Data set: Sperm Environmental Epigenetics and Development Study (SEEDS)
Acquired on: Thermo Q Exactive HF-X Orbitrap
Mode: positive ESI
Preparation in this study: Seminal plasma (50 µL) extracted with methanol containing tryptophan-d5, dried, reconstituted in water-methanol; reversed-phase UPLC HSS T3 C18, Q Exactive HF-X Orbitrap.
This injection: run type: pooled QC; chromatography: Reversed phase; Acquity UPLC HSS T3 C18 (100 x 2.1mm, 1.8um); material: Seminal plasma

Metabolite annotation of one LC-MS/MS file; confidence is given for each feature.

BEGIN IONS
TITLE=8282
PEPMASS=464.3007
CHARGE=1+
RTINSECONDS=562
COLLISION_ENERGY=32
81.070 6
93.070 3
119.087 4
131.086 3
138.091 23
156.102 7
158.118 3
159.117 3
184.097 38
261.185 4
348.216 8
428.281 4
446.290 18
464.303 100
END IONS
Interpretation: The ion is C26H42NO6+.
Peak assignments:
- 81.070 C6H9+
- 93.070 C7H9+
- 131.086 C10H11+
- 138.091 C8H12NO+
- 156.102 C8H14NO2+
- 158.118 C8H16NO2+
- 159.117 C12H15+
- 184.097 C9H14NO3+
- 261.185 C17H25O2+
- 348.216 C20H30NO4+
- 428.281 C26H38NO4+ (2 H2O lost)
- 446.290 C26H40NO5+ (H2O lost)
- 464.303 C26H42NO6+ precursor

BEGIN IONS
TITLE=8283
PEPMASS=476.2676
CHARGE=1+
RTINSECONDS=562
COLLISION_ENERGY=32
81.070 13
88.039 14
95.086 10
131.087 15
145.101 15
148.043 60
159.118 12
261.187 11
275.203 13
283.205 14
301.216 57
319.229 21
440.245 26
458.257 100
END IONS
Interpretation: Ion C23H42NO7S+, likely [M+H]+ of C23H41NO7S; structure open. Class: Fatty Acyls.
Peak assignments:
- 81.070 C6H9+
- 88.039 C3H6NO2+
- 95.086 C7H11+
- 145.101 C11H13+
- 148.043 C5H10NO2S+
- 283.205 C20H27O+
- 301.216 C20H29O2+
- 458.257 C23H40NO6S+ (H2O lost)

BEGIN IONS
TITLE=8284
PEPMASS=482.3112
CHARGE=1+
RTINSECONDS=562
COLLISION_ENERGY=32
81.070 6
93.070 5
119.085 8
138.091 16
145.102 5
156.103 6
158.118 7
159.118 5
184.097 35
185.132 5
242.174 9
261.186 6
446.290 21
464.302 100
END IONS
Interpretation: The ion is C26H44NO7+.
Peak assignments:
- 81.070 C6H9+
- 93.070 C7H9+
- 119.085 C9H11+
- 138.091 C8H12NO+
- 145.102 C11H13+
- 156.103 C8H14NO2+
- 158.118 C8H16NO2+
- 159.118 C12H15+
- 184.097 C9H14NO3+
- 185.132 C14H17+
- 242.174 C13H24NO3+
- 261.186 C17H25O2+
- 446.290 C26H40NO5+ (2 H2O lost)
- 464.302 C26H42NO6+ (H2O lost)

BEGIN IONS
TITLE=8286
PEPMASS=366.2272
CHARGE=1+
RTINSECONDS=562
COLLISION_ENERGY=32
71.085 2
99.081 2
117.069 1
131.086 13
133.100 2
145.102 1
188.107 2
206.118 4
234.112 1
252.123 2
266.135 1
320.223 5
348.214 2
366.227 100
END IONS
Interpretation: The ion is C20H32NO5+.
Peak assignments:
- 71.085 C5H11+
- 99.081 C6H11O+
- 117.069 C9H9+
- 131.086 C10H11+
- 133.100 C10H13+
- 145.102 C11H13+
- 188.107 C12H14NO+
- 206.118 C12H16NO2+
- 234.112 C13H16NO3+
- 252.123 C13H18NO4+
- 320.223 C19H30NO3+ (CH2O2 lost)
- 366.227 C20H32NO5+ precursor

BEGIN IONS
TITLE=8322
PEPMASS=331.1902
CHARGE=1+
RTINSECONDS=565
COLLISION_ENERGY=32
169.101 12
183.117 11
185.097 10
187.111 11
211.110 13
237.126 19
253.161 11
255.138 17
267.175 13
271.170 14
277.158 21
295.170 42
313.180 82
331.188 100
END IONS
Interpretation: Unassigned.

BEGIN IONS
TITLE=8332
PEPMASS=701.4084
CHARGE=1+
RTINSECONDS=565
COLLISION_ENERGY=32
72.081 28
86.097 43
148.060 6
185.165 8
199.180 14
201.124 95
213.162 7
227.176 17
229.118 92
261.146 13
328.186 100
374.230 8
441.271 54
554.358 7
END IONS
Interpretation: Ion C32H57N6O11+, likely [M+H]+ of C32H56N6O11; structure open. Class: Carboxylic acids and derivatives.
Peak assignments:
- 72.081 C4H10N+
- 86.097 C5H12N+
- 148.060 C5H10NO4+
- 185.165 C10H21N2O+
- 199.180 C11H23N2O+
- 201.124 C9H17N2O3+
- 227.176 C12H23N2O2+
- 229.118 C10H17N2O4+
- 261.146 C12H17N6O+
- 328.186 C15H26N3O5+
- 374.230 C17H32N3O6+

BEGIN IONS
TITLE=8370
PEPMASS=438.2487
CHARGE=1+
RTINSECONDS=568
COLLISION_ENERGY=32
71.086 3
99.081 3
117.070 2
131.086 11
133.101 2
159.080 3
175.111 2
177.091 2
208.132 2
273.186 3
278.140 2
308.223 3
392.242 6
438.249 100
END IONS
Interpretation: The ion is C23H36NO7+. Class: Carboxylic acids and derivatives.
Peak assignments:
- 71.086 C5H11+
- 99.081 C6H11O+
- 117.070 C9H9+
- 131.086 C10H11+
- 133.101 C10H13+
- 159.080 C11H11O+
- 175.111 C12H15O+
- 177.091 C11H13O2+
- 273.186 C18H25O2+
- 278.140 C15H20NO4+
- 308.223 C18H30NO3+
- 392.242 C22H34NO5+ (CH2O2 lost)
- 438.249 C23H36NO7+ precursor

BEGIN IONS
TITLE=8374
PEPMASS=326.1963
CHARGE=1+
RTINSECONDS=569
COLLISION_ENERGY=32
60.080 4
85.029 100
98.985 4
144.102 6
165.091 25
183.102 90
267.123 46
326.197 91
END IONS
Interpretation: Fragments are those of a acylcarnitine. Mass fits CAR 10:3;O, C17H27NO5, as [M+H]+. The places of the oxygens and of any double bond are not determined.
Peak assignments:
- 60.080 C3H10N+
- 85.029 C4H5O2+
- 144.102 C7H14NO2+
- 165.091 C10H13O2+
- 183.102 C10H15O3+
- 267.123 C14H19O5+ (C3H9N lost)
- 326.197 C17H28NO5+ precursor

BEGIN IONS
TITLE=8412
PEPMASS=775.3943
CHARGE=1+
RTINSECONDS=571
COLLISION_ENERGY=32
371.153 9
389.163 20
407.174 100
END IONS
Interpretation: No annotation.

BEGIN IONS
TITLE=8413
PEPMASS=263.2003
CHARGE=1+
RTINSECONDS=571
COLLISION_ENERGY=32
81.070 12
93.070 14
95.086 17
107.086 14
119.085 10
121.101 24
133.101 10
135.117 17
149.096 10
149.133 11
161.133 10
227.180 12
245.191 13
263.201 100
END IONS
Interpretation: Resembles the [M+H-H2O]+ spectrum of FA 18:3;O (m/z 277.2162); the precursor differs by -CH2. (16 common, 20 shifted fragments) That gives C17H27O2+. The formula is firmer than the structure.
Peak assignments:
- 81.070 C6H9+
- 93.070 C7H9+
- 95.086 C7H11+
- 107.086 C8H11+
- 119.085 C9H11+
- 121.101 C9H13+
- 133.101 C10H13+
- 135.117 C10H15+
- 149.096 C10H13O+
- 149.133 C11H17+
- 161.133 C12H17+
- 227.180 C17H23+ (2 H2O lost)
- 245.191 C17H25O+ (H2O lost)
- 263.201 C17H27O2+ precursor

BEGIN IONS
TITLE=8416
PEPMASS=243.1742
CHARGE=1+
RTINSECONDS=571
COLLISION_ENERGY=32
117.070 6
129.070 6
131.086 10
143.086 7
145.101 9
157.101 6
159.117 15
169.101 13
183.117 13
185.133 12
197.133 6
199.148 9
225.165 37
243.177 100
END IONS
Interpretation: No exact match. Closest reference: Dehydroepiandrosterone, CC12CCC3C(CC=C4CC(O)CCC43C)C1CCC2=O ([M+H-H2O]+ 271.2056), shifted by -28.0313 (-C2H4). 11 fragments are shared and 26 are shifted. That gives C17H23O+. The formula is firmer than the structure.
Peak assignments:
- 117.070 C9H9+
- 129.070 C10H9+
- 131.086 C10H11+
- 143.086 C11H11+
- 145.101 C11H13+ (C6H10O lost)
- 157.101 C12H13+ (C5H10O lost)
- 159.117 C12H15+ (C5H8O lost)
- 169.101 C13H13+ (C4H10O lost)
- 183.117 C14H15+ (C3H8O lost)
- 185.133 C14H17+ (C3H6O lost)
- 197.133 C15H17+ (C2H6O lost)
- 199.148 C15H19+ (C2H4O lost)
- 225.165 C17H21+ (H2O lost)
- 243.177 C17H23O+ precursor

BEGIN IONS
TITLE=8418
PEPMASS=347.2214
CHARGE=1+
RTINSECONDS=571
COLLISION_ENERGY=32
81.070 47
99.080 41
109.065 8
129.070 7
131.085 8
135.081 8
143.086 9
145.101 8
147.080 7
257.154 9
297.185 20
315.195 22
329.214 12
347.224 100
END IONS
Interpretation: The ion is C21H31O4+.
Peak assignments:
- 81.070 C6H9+
- 99.080 C6H11O+
- 109.065 C7H9O+
- 129.070 C10H9+
- 131.085 C10H11+
- 135.081 C9H11O+
- 143.086 C11H11+
- 145.101 C11H13+
- 147.080 C10H11O+
- 257.154 C17H21O2+ (C4H10O2 lost)
- 297.185 C20H25O2+ (CH6O2 lost)
- 315.195 C20H27O3+ (CH4O lost)
- 347.224 C21H31O4+ precursor

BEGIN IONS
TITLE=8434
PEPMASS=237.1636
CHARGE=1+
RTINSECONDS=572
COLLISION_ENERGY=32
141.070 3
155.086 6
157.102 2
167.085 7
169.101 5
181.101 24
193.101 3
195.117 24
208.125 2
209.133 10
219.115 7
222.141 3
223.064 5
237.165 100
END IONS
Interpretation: The ion is C18H21+.
Peak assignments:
- 141.070 C11H9+ (C7H12 lost)
- 155.086 C12H11+ (C6H10 lost)
- 157.102 C12H13+ (C6H8 lost)
- 167.085 C13H11+ (C5H10 lost)
- 169.101 C13H13+ (C5H8 lost)
- 181.101 C14H13+ (C4H8 lost)
- 193.101 C15H13+ (C3H8 lost)
- 195.117 C15H15+ (C3H6 lost)
- 209.133 C16H17+ (C2H4 lost)
- 222.141 C17H18+•
- 237.165 C18H21+ precursor

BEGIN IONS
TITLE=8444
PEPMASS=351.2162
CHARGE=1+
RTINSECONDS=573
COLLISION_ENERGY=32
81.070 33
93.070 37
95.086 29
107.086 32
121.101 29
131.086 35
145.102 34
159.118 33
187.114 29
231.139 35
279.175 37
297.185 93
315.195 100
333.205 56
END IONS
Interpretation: The ion is C20H31O5+.
Peak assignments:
- 81.070 C6H9+
- 93.070 C7H9+
- 95.086 C7H11+
- 107.086 C8H11+
- 121.101 C9H13+
- 131.086 C10H11+
- 145.102 C11H13+
- 231.139 C15H19O2+
- 279.175 C20H23O+ (H8O4 lost)
- 297.185 C20H25O2+ (3 H2O lost)
- 315.195 C20H27O3+ (2 H2O lost)

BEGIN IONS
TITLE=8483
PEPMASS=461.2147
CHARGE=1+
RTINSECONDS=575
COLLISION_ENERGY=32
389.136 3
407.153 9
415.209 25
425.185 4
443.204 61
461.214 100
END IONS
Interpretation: Ion C23H34NaO8+, likely [M+Na]+ of C23H34O8; structure open.
Peak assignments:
- 415.209 C22H32NaO6+ (CH2O2 lost)
- 443.204 C23H32NaO7+ (H2O lost)
- 461.214 C23H34NaO8+ precursor

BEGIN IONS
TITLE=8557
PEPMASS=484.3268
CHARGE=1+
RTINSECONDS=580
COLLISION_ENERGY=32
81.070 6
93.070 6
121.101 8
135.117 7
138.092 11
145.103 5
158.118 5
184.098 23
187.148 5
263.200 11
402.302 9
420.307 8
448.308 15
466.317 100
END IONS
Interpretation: Ion C26H46NO7+, likely [M+H]+ of C26H45NO7; structure open.
Peak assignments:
- 81.070 C6H9+
- 93.070 C7H9+
- 121.101 C9H13+
- 135.117 C10H15+
- 138.092 C8H12NO+
- 158.118 C8H16NO2+
- 184.098 C9H14NO3+
- 187.148 C14H19+
- 263.200 C17H27O2+
- 402.302 C25H40NO3+ (CH6O4 lost)
- 466.317 C26H44NO6+ (H2O lost)

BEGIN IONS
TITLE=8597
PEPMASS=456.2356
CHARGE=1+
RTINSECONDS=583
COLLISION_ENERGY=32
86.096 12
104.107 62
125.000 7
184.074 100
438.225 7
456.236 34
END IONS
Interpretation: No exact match. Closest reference: LPC 10:0 ([M+H]+ 412.2459), shifted by +43.9898 (+CO2). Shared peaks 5, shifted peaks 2. Ion C19H39NO9P+, neutral C19H38NO9P. Reads as a carboxyl group added. The formula is firmer than the structure.
Peak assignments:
- 86.096 C5H12N+
- 104.107 C5H14NO+
- 125.000 C2H6O4P+
- 184.074 C5H15NO4P+
- 438.225 C19H37NO8P+ (H2O lost)
- 456.236 C19H39NO9P+ precursor

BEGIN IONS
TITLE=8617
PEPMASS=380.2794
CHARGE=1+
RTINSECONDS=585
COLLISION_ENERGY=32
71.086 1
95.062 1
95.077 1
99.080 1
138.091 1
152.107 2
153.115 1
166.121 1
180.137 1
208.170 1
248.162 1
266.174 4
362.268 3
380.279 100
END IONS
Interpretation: The ion is C22H38NO4+.
Peak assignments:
- 71.086 C5H11+
- 99.080 C6H11O+
- 138.091 C8H12NO+
- 152.107 C9H14NO+
- 180.137 C11H18NO+
- 208.170 C13H22NO+
- 266.174 C15H24NO3+
- 362.268 C22H36NO3+ (H2O lost)
- 380.279 C22H38NO4+ precursor

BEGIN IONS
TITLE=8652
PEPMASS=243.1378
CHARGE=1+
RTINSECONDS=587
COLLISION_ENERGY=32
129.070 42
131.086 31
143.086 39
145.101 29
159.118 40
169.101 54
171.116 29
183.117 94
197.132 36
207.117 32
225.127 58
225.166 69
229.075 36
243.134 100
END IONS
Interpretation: The ion is C16H19O2+.
Peak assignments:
- 129.070 C10H9+
- 131.086 C10H11+
- 143.086 C11H11+
- 145.101 C11H13+ (C5H6O2 lost)
- 159.118 C12H15+ (C4H4O2 lost)
- 169.101 C13H13+ (C3H6O2 lost)
- 171.116 C13H15+ (C3H4O2 lost)
- 183.117 C14H15+ (C2H4O2 lost)
- 197.132 C15H17+ (CH2O2 lost)
- 207.117 C16H15+ (2 H2O lost)
- 225.127 C16H17O+ (H2O lost)

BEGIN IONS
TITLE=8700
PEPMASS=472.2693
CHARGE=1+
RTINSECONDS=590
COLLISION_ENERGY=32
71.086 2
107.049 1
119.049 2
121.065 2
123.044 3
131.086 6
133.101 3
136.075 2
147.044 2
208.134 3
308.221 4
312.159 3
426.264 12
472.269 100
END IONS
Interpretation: The ion is C27H38NO6+. Class: Carboxylic acids and derivatives.
Peak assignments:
- 71.086 C5H11+
- 107.049 C7H7O+
- 119.049 C8H7O+
- 121.065 C8H9O+
- 123.044 C7H7O2+
- 131.086 C10H11+
- 133.101 C10H13+
- 136.075 C8H10NO+
- 147.044 C9H7O2+
- 208.134 C12H18NO2+
- 312.159 C19H22NO3+
- 426.264 C26H36NO4+ (CH2O2 lost)
- 472.269 C27H38NO6+ precursor
